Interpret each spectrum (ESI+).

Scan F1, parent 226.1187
{"ms2": [[226.1186,100,"precursor"],[123.0916,82,"C7H11N2+"],[182.1288,25,"C9H16N3O+ (loss of CO2)"],[110.0838,17],[184.1080,12,"C8H14N3O2+ (loss of C2H2O)"],[167.0815,11,"C8H11N2O2+ (loss of C2H5NO)"],[180.1131,8,"C9H14N3O+ (loss of CH2O2)"],[208.1081,8,"C10H14N3O2+ (loss of H2O)"],[140.1182,3,"C7H14N3+ (loss of C3H2O3)"]]}
Best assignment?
Likely formula C10H15N3O3 ([M+H]+, ion C10H16N3O3+). Class: Carboxylic acids and derivatives. RT 0.3 min.
Structure candidates for C10H15N3O3 [M+H]+, most likely first: CC(=O)NC(Cc1cnc(C)n1C)C(=O)O (in silico): 0.14; CC(=O)NC(Cc1c(C)ncn1C)C(=O)O (in silico): 0.03; not listed: 0.83

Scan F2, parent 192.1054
{"ms2": [[133.0318,100,"C5H9O2S+ (loss of C3H9N)"],[119.0492,26],[192.1051,22,"precursor"],[87.0264,7,"C4H7S+"]]}
Annotation?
The ion is C8H18NO2S+. RT 0.5 min.
Structure candidates for C8H18NO2S [M]+, most likely first: [(1S)-1-carboxy-3-methylsulfanylpropyl]-trimethylazanium, CSCCC(C(=O)O)[N+](C)(C)C: 0.30; not listed: 0.70

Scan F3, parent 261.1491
{"ms2": [[159.0804,100,"C11H11O+"],[145.0647,70,"C10H9O+"],[261.1492,64,"precursor"],[117.0698,29,"C9H9+"],[131.0855,17,"C10H11+"],[163.0751,12,"C10H11O2+ (loss of C6H10O)"],[187.0753,8,"C12H11O2+ (loss of C4H10O)"],[205.0861,8,"C12H13O3+ (loss of C4H8)"],[201.1276,6,"C14H17O+ (loss of C2H4O2)"],[215.1432,6,"C15H19O+ (loss of CH2O2)"],[133.0647,6,"C9H9O+"],[141.0702,6,"C11H9+"],[173.1332,5,"C13H17+ (loss of C3H4O3)"],[173.0965,4],[157.1013,4],[119.0852,4],[183.1165,3],[105.0699,3],[91.0543,3]]}
What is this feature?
The ion is C16H21O3+. RT 4.0 min.

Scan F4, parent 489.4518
{"ms2": [[95.0855,100,"C7H11+"],[81.0700,84,"C6H9+"],[109.1012,71,"C8H13+"],[97.1012,36,"C7H13+"],[83.0856,31,"C6H11+"],[123.1167,31,"C9H15+"],[135.1167,28,"C10H15+"],[417.4089,27,"C29H53O+ (loss of H8O4)"],[121.1015,23,"C9H13+"],[137.1324,17,"C10H17+"],[149.1325,16,"C11H17+"],[399.3991,13,"C29H51+ (loss of H10O5)"],[93.0698,12,"C7H9+"],[435.4210,11,"C29H55O2+ (loss of 3 H2O)"],[111.1169,11,"C8H15+"],[165.1635,10,"C12H21+"],[107.0853,9,"C8H11+"],[151.1487,8,"C11H19+"],[177.1641,7,"C13H21+"],[163.1479,7,"C12H19+"],[205.1950,6,"C15H25+"],[125.1321,5,"C9H17+"],[79.0543,5,"C6H7+"],[179.1786,5,"C13H23+"],[110.8995,5],[85.0650,5,"C5H9O+"],[90.0027,5],[184.8394,5]]}
Annotation?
Likely formula C29H60O5 ([M+H]+, ion C29H61O5+). Class: Fatty Acyls. RT 5.2 min.

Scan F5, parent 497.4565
{"ms2": [[95.0854,100,"C7H11+"],[81.0700,62,"C6H9+"],[109.1012,50,"C8H13+"],[121.1011,37,"C9H13+"],[123.1169,29,"C9H15+"],[135.1167,27,"C10H15+"],[97.1011,25,"C7H13+"],[443.4249,25,"C31H55O+ (loss of 3 H2O)"],[83.0855,24,"C6H11+"],[425.4126,21,"C31H53+ (loss of H8O4)"],[93.0698,12,"C7H9+"],[107.0856,10,"C8H11+"],[111.1165,10,"C8H15+"],[461.4326,9,"C31H57O2+ (loss of 2 H2O)"],[137.1326,9,"C10H17+"],[79.0544,9,"C6H7+"],[119.0853,8,"C9H11+"],[133.1012,8,"C10H13+"],[149.1328,8,"C11H17+"],[165.1632,6,"C12H21+"],[131.0855,5,"C10H11+"],[105.0701,5,"C8H9+"],[247.2425,4,"C18H31+"],[147.1172,4,"C11H15+"],[91.0542,4,"C7H7+"],[161.1320,4],[263.2357,4],[159.1169,4]]}
Annotation?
The ion is C31H61O4+. RT 5.7 min.

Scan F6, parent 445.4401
{"ms2": [[95.0854,100,"C7H11+"],[81.0700,98,"C6H9+"],[445.4399,96,"precursor"],[109.1012,72,"C8H13+"],[121.1010,46,"C9H13+"],[135.1167,35,"C10H15+"],[83.0855,34,"C6H11+"],[123.1164,33,"C9H15+"],[97.1010,33,"C7H13+"],[93.0698,29,"C7H9+"],[427.4286,28,"C31H55+ (loss of H2O)"],[107.0855,16,"C8H11+"],[111.1166,16,"C8H15+"],[79.0544,15,"C6H7+"],[137.1320,15,"C10H17+"],[105.0699,12,"C8H9+"],[151.1483,8,"C11H19+"],[149.1323,8,"C11H17+"],[233.2261,7,"C17H29+"],[270.8293,6],[177.1653,6],[163.1488,6,"C12H19+"],[150.1559,5]]}
Which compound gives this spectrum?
Tentative composition C31H57O+. RT 5.8 min.

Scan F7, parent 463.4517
{"ms2": [[95.0855,100,"C7H11+"],[81.0700,98,"C6H9+"],[109.1012,70,"C8H13+"],[97.1012,30,"C7H13+"],[83.0856,29,"C6H11+"],[123.1167,27,"C9H15+"],[121.1010,22,"C9H13+"],[445.4422,20,"C31H57O+ (loss of H2O)"],[135.1168,19,"C10H15+"],[111.1166,16,"C8H15+"],[463.4502,16,"precursor"],[93.0698,13,"C7H9+"],[137.1323,11,"C10H17+"],[107.0855,11,"C8H11+"],[149.1324,11,"C11H17+"],[427.4297,8,"C31H55+ (loss of 2 H2O)"],[79.0542,8,"C6H7+"],[165.1639,5,"C12H21+"],[125.1322,5,"C9H17+"],[105.0695,4,"C8H9+"],[207.2096,4],[191.1790,4],[151.1482,3],[163.1486,3],[343.3366,3],[179.1782,3],[193.1954,3]]}
Identity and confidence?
The ion is C31H59O2+. RT 5.8 min.

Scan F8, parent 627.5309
{"ms2": [[115.0865,100,"C5H11N2O+"],[627.5295,30,"precursor"],[351.2998,26,"C21H39N2O2+"],[369.3098,13,"C21H41N2O3+"],[116.0707,12,"C5H10NO2+"],[333.2887,6,"C21H37N2O+"],[352.2814,5],[159.0763,4]]}
What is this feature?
Likely formula C36H70N2O6 ([M+H]+, ion C36H71N2O6+). Class: Carboxylic acids and derivatives. RT 8.3 min.

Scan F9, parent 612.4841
{"ms2": [[445.4036,100,"C30H53O2+"],[137.0596,88,"C8H9O2+"],[161.0598,27,"C10H9O2+"],[469.4052,19,"C32H53O2+"],[511.4149,17,"C34H55O3+"],[541.4272,15,"C35H57O4+ (loss of H9NO3)"],[233.0812,14,"C13H13O4+"],[203.0704,8,"C12H11O3+"],[523.4155,8,"C35H55O3+ (loss of H11NO4)"],[175.0755,7,"C11H11O2+"],[151.0755,4,"C9H11O2+"],[189.0920,4],[475.4127,4],[97.0286,3],[467.3887,3],[463.4123,3]]}
Annotation?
Likely formula C35H62O7 ([M+NH4]+, ion C35H66NO7+). RT 8.5 min.

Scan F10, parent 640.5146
{"ms2": [[473.4351,100,"C32H57O2+"],[137.0596,94,"C8H9O2+"],[161.0596,28,"C10H9O2+"],[539.4450,20,"C36H59O3+"],[233.0805,18,"C13H13O4+"],[497.4351,15,"C34H57O2+"],[569.4532,14,"C37H61O4+ (loss of H9NO3)"],[203.0706,9,"C12H11O3+"],[551.4460,8,"C37H59O3+ (loss of H11NO4)"],[175.0752,7,"C11H11O2+"],[151.0750,6,"C9H11O2+"],[135.0805,4,"C9H11O+"],[97.1008,4,"C7H13+"],[115.0390,3]]}
Annotation?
Likely formula C37H66O7 ([M+NH4]+, ion C37H70NO7+). RT 9.5 min.

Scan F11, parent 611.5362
{"ms2": [[115.0865,100,"C5H11N2O+"],[351.3006,28,"C21H39N2O2+"],[611.5361,24,"precursor"],[369.3113,16,"C21H41N2O3+"],[116.0705,12,"C5H10NO2+"],[352.2835,7,"C21H38NO3+"],[333.2907,7,"C21H37N2O+"],[593.5234,5,"C36H69N2O4+ (loss of H2O)"],[95.0854,4,"C7H11+"],[141.0659,4],[216.1018,3],[581.6887,3]]}
What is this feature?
Likely formula C36H70N2O5 ([M+H]+, ion C36H71N2O5+). Class: Carboxylic acids and derivatives. RT 9.8 min.
Structure candidates for C36H70N2O5 [M+H]+, most likely first: CCCCCCCCCCCCCC(CC(=O)NC(CCCN)C(=O)O)OC(=O)CCCCCCCCCCCC(C)C (in silico): 0.08; CCCCCCCCCCCCCCC(=O)OC(CCCCCCCCCCCCC)CC(=O)NC(CCCN)C(=O)O (in silico): 0.03; CC(C)CCCCCCCCCCCC(=O)OC(CCCCCCCCCCC(C)C)CC(=O)NC(CCCN)C(=O)O (in silico): 0.03; not listed: 0.86

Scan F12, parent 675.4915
{"ms2": [[675.4910,100,"precursor"],[588.4563,14,"C34H63NNaO5+ (loss of C3H5NO2)"],[435.2804,10,"C22H40N2NaO5+"],[128.0316,7,"C3H7NNaO3+"],[657.4875,4],[348.2510,4,"C19H35NNaO3+"],[570.4472,3,"C34H61NNaO4+"],[524.7701,2],[261.7390,2],[506.2904,2]]}
Annotation?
Likely formula C37H68N2O7 ([M+Na]+, ion C37H68N2NaO7+). Class: Carboxylic acids and derivatives. RT 10.4 min.
Structure candidates for C37H68N2O7 [M+Na]+, most likely first: CC(C)CCCCCCCC=CCCC(=O)OC(CCCCCCCCCCCC(C)C)CC(=O)NCC(=O)NC(CO)C(=O)O: 0.48; CCCCCC=CCCCCCCCC(=O)OC(CCCCCCCC)CCCCCCCC(=O)NCC(=O)NC(CO)C(=O)O: 0.12; not listed: 0.40

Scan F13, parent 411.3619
{"ms2": [[97.0647,100,"C6H9O+"],[109.0647,94,"C7H9O+"],[411.3616,80,"precursor"],[95.0854,14,"C7H11+"],[313.2522,14,"C22H33O+ (loss of C7H14)"],[83.0857,12,"C6H11+"],[81.0701,10,"C6H9+"],[123.0803,10,"C8H11O+"],[109.1012,10,"C8H13+"],[97.1009,9,"C7H13+"],[299.2360,7,"C21H31O+"],[161.1324,7,"C12H17+"],[123.1164,7,"C9H15+"],[159.1163,6,"C12H15+"],[83.0491,6,"C5H7O+"],[133.1005,6,"C10H13+"],[177.1273,6,"C12H17O+"],[105.0703,5,"C8H9+"]]}
What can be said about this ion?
Likely formula C29H46O ([M+H]+, ion C29H47O+). Class: Steroids and steroid derivatives. RT 10.7 min.
Structure candidates for C29H46O [M+H]+, most likely first: Stigmasta-4,22-dien-3-one, CCC(C=CC(C)C1CCC2C3CCC4=CC(=O)CCC4(C)C3CCC12C)C(C)C: 0.21; C=C(CCC(C)C1CCC2C3CCC4=CC(=O)CCC4(C)C3CCC12C)C(C)CC: 0.03; not listed: 0.76

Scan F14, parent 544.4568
{"ms2": [[153.1274,100,"C10H17O+"],[181.1586,51,"C12H21O+"],[163.1478,34,"C12H19+"],[213.1847,27,"C13H25O2+"],[135.1166,24,"C10H15+"],[83.0856,19,"C6H11+"],[107.0856,14,"C8H11+"],[97.0646,12,"C6H9O+"],[81.0701,11,"C6H9+"],[171.1384,11,"C10H19O2+"],[95.0855,10,"C7H11+"],[185.1531,9,"C11H21O2+"],[97.1013,9,"C7H13+"],[93.0699,8,"C7H9+"],[127.1117,7,"C8H15O+"],[121.1009,6,"C9H13+"],[109.1010,6,"C8H13+"],[111.0802,5,"C7H11O+"],[79.0542,3]]}
Annotation?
Likely formula C31H58O6 ([M+NH4]+, ion C31H62NO6+). Class: Fatty Acyls. RT 10.9 min.

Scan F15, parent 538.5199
{"ms2": [[264.2686,100,"C18H34N+"],[252.2686,11,"C17H34N+"],[282.2791,11,"C18H36NO+"],[520.5063,5,"C34H66NO2+ (loss of H2O)"],[82.0653,3]]}
Which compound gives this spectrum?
Cer 18:1;O2/16:0, C34H67NO3, [M+H]+; ceramide by its class-specific fragments. RT 11.6 min.

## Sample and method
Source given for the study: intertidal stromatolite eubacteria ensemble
Acquired on: Q Exactive
Study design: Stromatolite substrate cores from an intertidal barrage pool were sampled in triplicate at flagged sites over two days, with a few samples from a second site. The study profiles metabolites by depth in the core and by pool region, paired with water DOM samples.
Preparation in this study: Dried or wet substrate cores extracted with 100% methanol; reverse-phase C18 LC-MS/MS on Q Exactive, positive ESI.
Material: stromatolite substrate core
Method: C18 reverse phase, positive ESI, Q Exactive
Core depth: middle
Time: day 2
Setting: Inflow of pool
Extract: methanol (100%)
Data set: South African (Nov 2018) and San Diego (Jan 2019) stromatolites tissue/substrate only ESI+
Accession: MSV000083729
